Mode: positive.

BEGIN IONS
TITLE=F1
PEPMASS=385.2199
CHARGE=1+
105.032 23
106.035 5
148.985 6
149.059 76 C9H9O2+
150.062 11
160.987 7
161.096 5 C11H13O+
173.075 4
179.104 17
180.110 6
201.113 8 C10H17O4+
245.138 11 C12H21O5+
251.053 5
269.173 5
271.087 6
287.116 4
295.127 4
297.147 6
304.133 5
335.804 4
383.201 45
385.219 100 precursor
END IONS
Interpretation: C18H34NaO7+; most likely C18H34O7 as [M+Na]+. No structure assigned. This ion alone may not settle the call. tR 282 s.

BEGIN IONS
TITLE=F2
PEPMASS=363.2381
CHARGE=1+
101.060 14 C5H9O2+
105.031 11 C7H5O+
111.043 15 C6H7O2+
129.053 25 C6H9O3+
145.120 22 C8H17O2+
155.068 20 C8H11O3+
163.074 13 C10H11O2+
163.131 28 C8H19O3+
164.076 15
183.099 12 C10H15O3+
201.110 100 C10H17O4+
202.115 11
217.107 11 C10H17O5+
243.102 13
245.136 53 C12H21O5+
246.142 16
251.049 10
255.157 10
265.117 32
273.169 11 C14H25O5+
289.164 10 C14H25O6+
345.223 39 C18H33O6+
END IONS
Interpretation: C18H35O7+; most likely C18H34O7 as [M+H]+. No structure assigned. tR 280 s.

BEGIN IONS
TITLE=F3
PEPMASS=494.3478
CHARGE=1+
101.058 2
105.033 21 C7H5O+
106.034 4
123.042 4
127.079 3
129.052 4
130.156 2
159.104 2
177.090 100 C11H13O2+
178.094 12
191.107 4
195.101 2
215.059 2
221.153 3
239.087 2
283.223 7 C17H31O3+
284.221 3
355.280 18 C21H39O4+
356.279 7 C20H38NO4+
449.384 3
477.324 3
478.317 3
END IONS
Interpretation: C28H48NO6+; most likely C28H44O6 as [M+NH4]+. No structure assigned. tR 494 s.

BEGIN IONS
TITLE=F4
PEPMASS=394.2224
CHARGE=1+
105.033 22 C7H5O+
123.044 4
177.090 100 C11H13O2+
178.093 19
183.099 6 C10H15O3+
201.112 3
255.157 10 C14H23O4+
256.161 2
347.293 2
END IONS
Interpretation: C21H32NO6+; most likely C21H28O6 as [M+NH4]+. No structure assigned. tR 378 s.

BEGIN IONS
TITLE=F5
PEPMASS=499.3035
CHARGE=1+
105.032 3
106.036 1
136.060 1
141.112 5
173.051 1
177.090 10 C11H13O2+
178.093 2
195.101 2 C11H15O3+
195.137 1 C12H19O2+
217.061 1
229.148 1
241.071 1 C11H13O6+
241.102 4
242.109 2
280.165 1
329.232 1
337.309 1
351.215 2
377.195 1
463.235 1
497.348 1
499.301 100 precursor
END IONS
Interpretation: C28H44NaO6+; most likely C28H44O6 as [M+Na]+. No structure assigned. This ion alone may not settle the call. tR 494 s.

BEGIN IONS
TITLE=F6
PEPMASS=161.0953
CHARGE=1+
91.053 7 C7H7+
103.052 5 C8H7+
105.032 67 C7H5O+
105.067 8
114.972 6
115.052 10 C9H7+
116.060 5
117.069 8 C9H9+
118.074 17
119.080 10
133.101 7 C10H13+
135.116 5
142.097 6
145.065 6 C10H9O+
146.071 8
161.095 100 precursor
END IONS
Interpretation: Composition C11H13O+; not identified further. tR 283 s.
Ranked candidates for C11H14O2 [M+H-H2O]+: 0.30 4-tert-Butylbenzoic acid, CC(C)(C)c1ccc(C(=O)O)cc1; 0.70 not listed

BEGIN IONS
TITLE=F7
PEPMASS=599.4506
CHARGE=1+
101.057 18
111.043 24 C6H7O2+
129.054 52 C6H9O3+
177.089 37 C11H13O2+
178.096 9
183.101 9 C10H15O3+
201.110 32 C10H17O4+
202.111 9
255.195 57 C15H27O3+
264.119 17
273.205 14 C15H29O4+
282.130 24
313.234 9 C18H33O4+
327.251 100 C19H35O4+
329.158 17 C16H25O7+
338.194 26
339.200 14 C15H31O8+
345.267 14
411.267 10 C23H39O6+
473.308 15 C25H45O8+
523.401 11 C31H55O6+
597.407 10
END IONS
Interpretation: C34H63O8+; most likely C34H62O8 as [M+H]+. No structure assigned. Class: Fatty Acyls. tR 541 s.

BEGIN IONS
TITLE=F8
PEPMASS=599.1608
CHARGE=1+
105.032 6 C7H5O+
115.054 7 C9H7+
133.085 12 C6H13O3+
164.105 7
197.033 7 C9H10O3P+
221.141 7
251.046 68
252.049 17
263.045 10
264.047 10
283.174 6
291.077 100
292.082 13
293.087 6
349.118 31
350.123 14
415.251 6
422.353 6
587.423 7
595.379 16
596.381 18
599.153 7 precursor
END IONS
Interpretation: C30H33O9P2+; most likely C30H32O9P2 as [M+H]+. No structure assigned. Class: Organic phosphoric acids and derivatives. tR 386 s.
Ranked candidates for C30H32O9P2 [M+H]+: 0.15 CC(COP(=O)(Oc1ccccc1)Oc1ccccc1)OC(C)COP(=O)(Oc1ccccc1)Oc1ccccc1; 0.06 O=P(OCCCOCCCOP(=O)(Oc1ccccc1)Oc1ccccc1)(Oc1ccccc1)Oc1ccccc1 (in silico); 0.03 CC(COCC(C)OP(=O)(Oc1ccccc1)Oc1ccccc1)OP(=O)(Oc1ccccc1)Oc1ccccc1 (in silico); 0.76 not listed

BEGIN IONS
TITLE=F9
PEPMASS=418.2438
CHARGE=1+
101.058 7 C5H9O2+
111.043 11 C6H7O2+
129.054 8 C6H9O3+
147.065 3
183.100 2
197.010 2
201.111 53 C10H17O4+
202.114 5
229.119 2
255.155 6 C14H23O4+
257.095 3
273.167 5 C14H25O5+
311.146 4
312.147 3
329.157 22 C16H25O7+
330.158 6
347.177 3
365.200 3
383.205 3
401.216 100 C20H33O8+
402.219 30
418.241 8 precursor
END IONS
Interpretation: Composition C20H36NO8+; not identified further. tR 299 s.

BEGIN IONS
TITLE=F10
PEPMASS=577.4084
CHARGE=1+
115.109 5 C7H15O+
117.089 3 C6H13O2+
141.112 3
173.153 11 C10H21O2+
185.135 3
214.152 4
227.198 2 C14H27O2+
231.193 6 C13H27O3+
233.171 4 C12H25O4+
243.178 3
270.221 2
272.194 4
289.237 2 C16H33O4+
298.737 2
338.315 2
341.265 6
365.288 2 C19H41O6+
405.320 3 C22H45O6+
563.404 2
568.932 2
575.439 2
577.406 100 precursor
END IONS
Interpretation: C32H58NaO7+; most likely C32H58O7 as [M+Na]+. No structure assigned. This ion alone may not settle the call. tR 521 s.

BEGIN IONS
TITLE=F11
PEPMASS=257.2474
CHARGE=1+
95.083 9 C7H11+
97.102 7 C7H13+
103.075 27 C5H11O2+
104.079 8
107.085 9 C8H11+
109.098 8
117.091 22 C6H13O2+
123.114 13
125.098 10
131.107 31 C7H15O2+
139.112 18 C9H15O+
153.125 7
159.135 7 C9H19O2+
163.074 7
163.147 18
173.153 16 C10H21O2+
181.158 14
187.165 11
201.184 14 C12H25O2+
219.204 10
229.217 7 C14H29O2+
257.246 100 precursor
END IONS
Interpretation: Composition C16H33O2+; not identified further. Class: Fatty Acyls. tR 458 s.
Ranked candidates for C16H32O2 [M+H]+: 0.30 Methyl pentadecanoate, CCCCCCCCCCCCCCC(=O)OC; 0.70 not listed

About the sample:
Species: Homo sapiens
MS platform: maXis
Study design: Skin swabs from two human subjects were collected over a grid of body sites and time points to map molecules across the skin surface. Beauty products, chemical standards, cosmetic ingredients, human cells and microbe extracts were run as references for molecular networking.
Material: skin swab
Dataset: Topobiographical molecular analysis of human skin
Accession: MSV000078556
